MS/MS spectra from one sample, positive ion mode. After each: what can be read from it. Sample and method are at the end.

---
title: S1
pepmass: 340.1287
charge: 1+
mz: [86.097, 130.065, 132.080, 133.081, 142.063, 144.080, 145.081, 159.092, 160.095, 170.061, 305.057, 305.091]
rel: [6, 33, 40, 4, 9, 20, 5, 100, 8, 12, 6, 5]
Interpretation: Likely formula C18H17N3O4 ([M+H]+, ion C18H18N3O4+). Class: Carboxylic acids and derivatives. RT 3.2 min.
Assigned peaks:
- 305.091 = C18H13N2O3+ (loss of H2O + NH3)
- 159.092 = C10H11N2+
- 144.080 = C10H10N+
- 132.080 = C9H10N+
- 130.065 = C9H8N+
Possible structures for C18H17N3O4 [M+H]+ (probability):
- 0.22 NC(Cc1c[nH]c2ccccc12)C(=O)Nc1ccc(O)c(C(=O)O)c1 (in silico)
- 0.78 other

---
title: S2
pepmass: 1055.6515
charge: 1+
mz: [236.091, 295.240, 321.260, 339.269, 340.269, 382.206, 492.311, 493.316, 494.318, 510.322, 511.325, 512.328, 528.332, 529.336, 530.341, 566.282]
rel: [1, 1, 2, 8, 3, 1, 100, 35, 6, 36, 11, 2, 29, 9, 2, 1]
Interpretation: Composition C62H91N2O12+; not identified further. RT 6.2 min.
Assigned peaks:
- 510.322 = C31H44NO5+
- 492.311 = C31H42NO4+
- 339.269 = C24H35O+

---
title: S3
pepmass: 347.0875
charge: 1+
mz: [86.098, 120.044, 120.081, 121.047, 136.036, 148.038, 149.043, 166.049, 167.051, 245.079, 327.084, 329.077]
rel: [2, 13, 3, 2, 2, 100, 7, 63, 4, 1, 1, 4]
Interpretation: Likely formula C16H14N2O7 ([M+H]+, ion C16H15N2O7+). RT 3.3 min.
Assigned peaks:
- 166.049 = C8H8NO3+
- 148.038 = C8H6NO2+
- 120.044 = C7H6NO+

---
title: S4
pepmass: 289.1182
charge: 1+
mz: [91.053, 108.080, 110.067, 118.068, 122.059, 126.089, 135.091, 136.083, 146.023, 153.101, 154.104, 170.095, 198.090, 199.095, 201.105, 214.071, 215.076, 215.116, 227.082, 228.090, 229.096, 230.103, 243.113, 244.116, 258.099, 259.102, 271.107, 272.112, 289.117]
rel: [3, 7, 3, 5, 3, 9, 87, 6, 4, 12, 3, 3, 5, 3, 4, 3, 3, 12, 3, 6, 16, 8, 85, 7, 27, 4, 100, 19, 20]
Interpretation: Likely formula C15H16N2O4 ([M+H]+, ion C15H17N2O4+). Class: Organooxygen compounds. RT 4.3 min.
Assigned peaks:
- 289.117 = precursor
- 271.107 = C15H15N2O3+ (loss of H2O)
- 258.099 = C14H14N2O3+•
- 243.113 = C14H15N2O2+ (loss of CH2O2)
- 229.096 = C13H13N2O2+ (loss of C2H4O2)
- 215.116 = C13H15N2O+ (loss of C2H2O3)
- 198.090 = C13H12NO+ (loss of C2H5NO3)
- 153.101 = C8H13N2O+
- 135.091 = C8H11N2+
- 108.080 = C7H10N+

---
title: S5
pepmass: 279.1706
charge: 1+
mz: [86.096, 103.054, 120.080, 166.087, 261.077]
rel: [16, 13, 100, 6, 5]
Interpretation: [M+H]+ of C15H22N2O3: H-Ile-Phe, CCC(C)C(N)C(=O)NC(Cc1ccccc1)C(=O)O, or an isomer much like it. Class: Carboxylic acids and derivatives. RT 3.0 min.
Assigned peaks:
- 120.080 = C8H10N+
- 103.054 = C8H7+
- 86.096 = C5H12N+
Possible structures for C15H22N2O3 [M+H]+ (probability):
- 0.13 H-Phe-Leu-OH, CC(C)CC(NC(=O)C(N)Cc1ccccc1)C(=O)O
- 0.04 H-Ile-Phe, CCC(C)C(N)C(=O)NC(Cc1ccccc1)C(=O)O
- 0.04 Phenylalanylisoleucine, CCC(C)C(NC(=O)C(N)Cc1ccccc1)C(=O)O
- 0.79 other

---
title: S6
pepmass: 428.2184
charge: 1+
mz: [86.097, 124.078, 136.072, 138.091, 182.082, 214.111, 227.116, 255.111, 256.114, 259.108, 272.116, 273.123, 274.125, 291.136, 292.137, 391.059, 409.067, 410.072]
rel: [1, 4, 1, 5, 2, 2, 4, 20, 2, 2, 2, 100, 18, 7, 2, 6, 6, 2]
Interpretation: Composition C23H30N3O5+; not identified further. RT 3.3 min.
Assigned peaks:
- 273.123 = C15H17N2O3+
- 255.111 = C15H15N2O2+
- 138.091 = C8H12NO+

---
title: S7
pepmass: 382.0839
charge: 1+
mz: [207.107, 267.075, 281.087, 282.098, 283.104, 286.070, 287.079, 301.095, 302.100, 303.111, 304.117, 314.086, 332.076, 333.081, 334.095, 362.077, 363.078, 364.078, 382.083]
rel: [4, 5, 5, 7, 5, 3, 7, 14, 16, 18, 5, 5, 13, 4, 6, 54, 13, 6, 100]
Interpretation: celecoxib, C17H14F3N3O2S, [M+H]+, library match (level 2). SMILES Cc1ccc(-c2cc(C(F)(F)F)nn2-c2ccc(S(N)(=O)=O)cc2)cc1. RT 6.0 min.
Assigned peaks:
- 382.083 = precursor
- 362.077 = C17H14F2N3O2S+ (loss of HF)
- 303.111 = C17H14F3N2+ from *c1ccc(-n2nc(C(F)(F)F)cc2-c2ccc(C)cc2)cc1
- 302.100 = C17H13F3N2+•
- 301.095 = C17H12F3N2+ from *c1ccc(-n2nc(C(F)(F)F)cc2-c2ccc(C)cc2)cc1
- 287.079 = C16H10F3N2+ (loss of CH5NO2S)
- 282.098 = C14H13F3N2O+•
- 281.087 = C17H11F2N2+

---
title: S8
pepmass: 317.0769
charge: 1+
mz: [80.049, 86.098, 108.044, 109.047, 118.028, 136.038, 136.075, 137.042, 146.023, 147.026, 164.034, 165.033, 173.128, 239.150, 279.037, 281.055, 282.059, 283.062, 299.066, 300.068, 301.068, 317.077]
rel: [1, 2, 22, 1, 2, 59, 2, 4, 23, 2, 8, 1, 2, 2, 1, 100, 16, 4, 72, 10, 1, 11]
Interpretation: Likely formula C15H12N2O6 ([M+H]+, ion C15H13N2O6+). Class: Benzene and substituted derivatives. RT 2.4 min.
Assigned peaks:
- 317.077 = precursor
- 299.066 = C15H11N2O5+ (loss of H2O)
- 281.055 = C15H9N2O4+ (loss of 2 H2O)
- 164.034 = C8H6NO3+
- 136.038 = C7H6NO2+
- 108.044 = C6H6NO+

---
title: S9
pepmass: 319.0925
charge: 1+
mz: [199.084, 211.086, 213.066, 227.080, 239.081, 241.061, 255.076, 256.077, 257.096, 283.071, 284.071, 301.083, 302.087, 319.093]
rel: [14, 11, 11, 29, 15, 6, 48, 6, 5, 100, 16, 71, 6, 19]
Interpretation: Likely formula C15H14N2O6 ([M+H]+, ion C15H15N2O6+). RT 3.4 min.
Assigned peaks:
- 319.093 = precursor
- 301.083 = C15H13N2O5+ (loss of H2O)
- 283.071 = C15H11N2O4+ (loss of 2 H2O)
- 255.076 = C14H11N2O3+ (loss of CH2O2 + H2O)
- 241.061 = C13H9N2O3+ (loss of C2H6O3)
- 239.081 = C14H11N2O2+ (loss of CH4O4)
- 227.080 = C13H11N2O2+ (loss of C2H4O4)
- 213.066 = C12H9N2O2+
- 211.086 = C13H11N2O+

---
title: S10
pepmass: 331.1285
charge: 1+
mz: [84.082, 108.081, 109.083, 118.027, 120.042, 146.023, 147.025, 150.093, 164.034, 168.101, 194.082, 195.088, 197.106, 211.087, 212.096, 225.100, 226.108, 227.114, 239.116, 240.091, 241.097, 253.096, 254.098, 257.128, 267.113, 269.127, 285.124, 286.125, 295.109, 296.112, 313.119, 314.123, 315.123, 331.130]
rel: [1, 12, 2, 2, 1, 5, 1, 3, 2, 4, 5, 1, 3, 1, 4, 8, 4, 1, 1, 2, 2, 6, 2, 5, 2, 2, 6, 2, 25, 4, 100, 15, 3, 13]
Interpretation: Likely formula C17H18N2O5 ([M+H]+, ion C17H19N2O5+). RT 3.3 min.
Assigned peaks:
- 331.130 = precursor
- 313.119 = C17H17N2O4+ (loss of H2O)
- 295.109 = C17H15N2O3+ (loss of 2 H2O)
- 285.124 = C16H17N2O3+ (loss of CH2O2)
- 257.128 = C15H17N2O2+ (loss of C2H2O3)
- 253.096 = C15H13N2O2+ (loss of C2H6O3)
- 225.100 = C14H13N2O+
- 108.081 = C7H10N+

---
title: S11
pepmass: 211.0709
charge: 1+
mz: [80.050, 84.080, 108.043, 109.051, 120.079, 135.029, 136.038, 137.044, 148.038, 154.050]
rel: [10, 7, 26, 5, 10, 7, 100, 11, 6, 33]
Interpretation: Likely formula C9H10N2O4 ([M+H]+, ion C9H11N2O4+). RT 0.4 min.
Assigned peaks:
- 154.050 = C7H8NO3+ (loss of C2H3NO)
- 148.038 = C8H6NO2+ (loss of CH5NO2)
- 136.038 = C7H6NO2+ (loss of C2H5NO2)
- 120.079 = C8H10N+ (loss of CHNO4)
- 108.043 = C6H6NO+

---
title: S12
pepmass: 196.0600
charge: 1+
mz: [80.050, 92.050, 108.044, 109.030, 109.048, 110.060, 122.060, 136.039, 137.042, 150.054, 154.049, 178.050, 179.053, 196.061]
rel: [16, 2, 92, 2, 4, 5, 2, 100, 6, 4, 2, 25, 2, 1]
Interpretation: Composition C9H10NO4+; not identified further. Class: Benzene and substituted derivatives. RT 1.6 min.
Assigned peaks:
- 196.061 = precursor
- 178.050 = C9H8NO3+ (loss of H2O)
- 136.039 = C7H6NO2+ (loss of C2H4O2)
- 110.060 = C6H8NO+ (loss of C3H2O3)
- 108.044 = C6H6NO+ (loss of C3H4O3)
- 80.050 = C5H6N+

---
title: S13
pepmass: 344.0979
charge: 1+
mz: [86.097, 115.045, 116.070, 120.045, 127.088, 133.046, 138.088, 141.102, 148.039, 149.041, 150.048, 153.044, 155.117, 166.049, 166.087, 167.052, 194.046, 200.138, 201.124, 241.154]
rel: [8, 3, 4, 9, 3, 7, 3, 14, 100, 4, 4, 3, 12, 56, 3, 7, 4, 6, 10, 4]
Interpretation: Likely formula C14H17NO9 ([M+H]+, ion C14H18NO9+). RT 2.4 min.
Assigned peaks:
- 166.049 = C8H8NO3+
- 148.039 = C8H6NO2+
- 120.045 = C7H6NO+
- 86.097 = C5H12N+

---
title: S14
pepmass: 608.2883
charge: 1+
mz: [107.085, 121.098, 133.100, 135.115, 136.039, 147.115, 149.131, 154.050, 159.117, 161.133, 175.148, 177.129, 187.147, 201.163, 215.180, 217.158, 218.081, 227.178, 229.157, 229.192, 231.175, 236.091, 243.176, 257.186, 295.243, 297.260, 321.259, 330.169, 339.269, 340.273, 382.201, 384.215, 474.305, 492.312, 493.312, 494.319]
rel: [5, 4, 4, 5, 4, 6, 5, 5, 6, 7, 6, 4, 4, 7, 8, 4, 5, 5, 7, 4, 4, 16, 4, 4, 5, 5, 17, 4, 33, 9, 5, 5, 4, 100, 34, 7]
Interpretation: Likely formula C31H45NO9S ([M+H]+, ion C31H46NO9S+). RT 5.6 min.
Assigned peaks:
- 492.312 = C28H46NO4S+
- 384.215 = C23H30NO4+
- 382.201 = C23H28NO4+
- 297.260 = C19H37S+
- 243.176 = C14H27OS+
- 236.091 = C12H14NO4+
- 229.157 = C16H21O+
- 227.178 = C17H23+
- 218.081 = C12H12NO3+
- 201.163 = C15H21+
- 187.147 = C14H19+
- 175.148 = C13H19+
- 161.133 = C12H17+
- 159.117 = C12H15+
- 154.050 = C7H8NO3+
- 149.131 = C11H17+
- 136.039 = C7H6NO2+
- 133.100 = C10H13+
- 107.085 = C8H11+
Possible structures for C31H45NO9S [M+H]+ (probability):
- 0.21 CC(CCC(=O)Nc1ccc(O)c(C(=O)O)c1)C1CCC2C3CCC4CC(OS(=O)(=O)O)CCC4(C)C3CC(O)C12C (in silico)
- 0.79 other

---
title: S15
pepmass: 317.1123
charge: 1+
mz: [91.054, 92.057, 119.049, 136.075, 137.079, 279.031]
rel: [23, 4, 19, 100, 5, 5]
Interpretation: Likely formula C16H16N2O5 ([M+H]+, ion C16H17N2O5+). RT 2.3 min.
Assigned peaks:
- 136.075 = C8H10NO+
- 119.049 = C8H7O+
- 91.054 = C7H7+
Possible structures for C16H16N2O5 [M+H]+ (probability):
- 0.20 NC(Cc1ccc(O)cc1)C(=O)Nc1ccc(O)c(C(=O)O)c1 (in silico)
- 0.80 other

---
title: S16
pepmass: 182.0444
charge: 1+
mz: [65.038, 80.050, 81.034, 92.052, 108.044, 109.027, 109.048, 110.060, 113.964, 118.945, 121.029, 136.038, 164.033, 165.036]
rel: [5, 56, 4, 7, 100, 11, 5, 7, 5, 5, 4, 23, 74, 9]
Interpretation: Composition C8H8NO4+; not identified further. RT 1.1 min.
Assigned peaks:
- 164.033 = C8H6NO3+ (loss of H2O)
- 136.038 = C7H6NO2+ (loss of CH2O2)
- 110.060 = C6H8NO+ (loss of C2O3)
- 109.027 = C6H5O2+ (loss of C2H3NO2)
- 108.044 = C6H6NO+ (loss of C2H2O3)
- 80.050 = C5H6N+
- 65.038 = C5H5+

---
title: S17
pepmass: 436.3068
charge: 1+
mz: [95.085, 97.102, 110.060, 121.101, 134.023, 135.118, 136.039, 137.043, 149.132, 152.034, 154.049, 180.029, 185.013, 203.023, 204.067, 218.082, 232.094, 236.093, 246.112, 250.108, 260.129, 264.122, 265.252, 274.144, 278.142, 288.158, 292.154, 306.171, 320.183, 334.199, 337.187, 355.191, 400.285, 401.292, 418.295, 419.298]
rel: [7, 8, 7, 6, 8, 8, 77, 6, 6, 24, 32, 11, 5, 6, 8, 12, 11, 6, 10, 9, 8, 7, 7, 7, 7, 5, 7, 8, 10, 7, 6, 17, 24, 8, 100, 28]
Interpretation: Composition C25H42NO5+; not identified further. Class: Benzene and substituted derivatives. RT 7.1 min.
Assigned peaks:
- 418.295 = C25H40NO4+ (loss of H2O)
- 400.285 = C25H38NO3+ (loss of 2 H2O)
- 334.199 = C19H28NO4+
- 320.183 = C18H26NO4+
- 306.171 = C17H24NO4+
- 292.154 = C16H22NO4+
- 265.252 = C18H33O+
- 264.122 = C14H18NO4+
- 250.108 = C13H16NO4+
- 218.082 = C12H12NO3+
- 180.029 = C8H6NO4+
- 154.049 = C7H8NO3+
- 152.034 = C7H6NO3+
- 149.132 = C11H17+
- 136.039 = C7H6NO2+
- 134.023 = C7H4NO2+
- 121.101 = C9H13+
- 110.060 = C6H8NO+
- 97.102 = C7H13+
- 95.085 = C7H11+

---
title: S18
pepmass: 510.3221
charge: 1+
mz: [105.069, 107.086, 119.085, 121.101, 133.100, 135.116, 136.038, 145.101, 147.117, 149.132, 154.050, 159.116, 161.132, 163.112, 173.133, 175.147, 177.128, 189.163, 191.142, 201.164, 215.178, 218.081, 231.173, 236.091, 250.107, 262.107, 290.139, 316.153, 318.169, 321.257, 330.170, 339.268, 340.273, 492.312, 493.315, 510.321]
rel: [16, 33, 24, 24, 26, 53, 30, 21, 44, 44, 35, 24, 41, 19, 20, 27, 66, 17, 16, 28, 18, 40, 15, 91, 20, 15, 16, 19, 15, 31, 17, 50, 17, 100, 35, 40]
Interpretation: Tentative composition C31H44NO5+. RT 5.0 min.
Assigned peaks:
- 510.321 = precursor
- 492.312 = C31H42NO4+ (loss of H2O)
- 339.268 = C24H35O+
- 330.170 = C19H24NO4+
- 321.257 = C24H33+
- 318.169 = C18H24NO4+
- 316.153 = C18H22NO4+
- 290.139 = C16H20NO4+
- 262.107 = C14H16NO4+
- 250.107 = C13H16NO4+
- 236.091 = C12H14NO4+
- 231.173 = C16H23O+
- 218.081 = C12H12NO3+
- 215.178 = C16H23+
- 201.164 = C15H21+
- 191.142 = C13H19O+
- 189.163 = C14H21+
- 177.128 = C12H17O+
- 175.147 = C13H19+
- 173.133 = C13H17+
- 163.112 = C11H15O+
- 161.132 = C12H17+
- 159.116 = C12H15+
- 154.050 = C7H8NO3+
- 149.132 = C11H17+
- 147.117 = C11H15+
- 145.101 = C11H13+
- 136.038 = C7H6NO2+
- 135.116 = C10H15+
- 133.100 = C10H13+
- 121.101 = C9H13+
- 119.085 = C9H11+
- 107.086 = C8H11+
- 105.069 = C8H9+

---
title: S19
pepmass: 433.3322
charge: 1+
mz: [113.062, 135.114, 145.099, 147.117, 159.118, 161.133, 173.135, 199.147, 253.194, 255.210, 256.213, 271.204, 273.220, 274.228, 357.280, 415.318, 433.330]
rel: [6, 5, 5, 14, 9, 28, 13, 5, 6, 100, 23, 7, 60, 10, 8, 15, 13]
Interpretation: Composition C27H45O4+; not identified further. RT 7.0 min.
Assigned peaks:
- 433.330 = precursor
- 415.318 = C27H43O3+ (loss of H2O)
- 357.280 = C24H37O2+ (loss of C3H8O2)
- 274.228 = C19H30O+•
- 273.220 = C19H29O+
- 271.204 = C19H27O+
- 255.210 = C19H27+
- 199.147 = C15H19+
- 161.133 = C12H17+
- 147.117 = C11H15+

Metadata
Source: Homo sapiens
Acquired on: impact
Material: feces
Treatment: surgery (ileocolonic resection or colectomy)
Clinical group: Crohn's disease
Title: SEED Grants - IBD Fecal
Keywords: GNPS, IBD, Fecal, Metabolomics
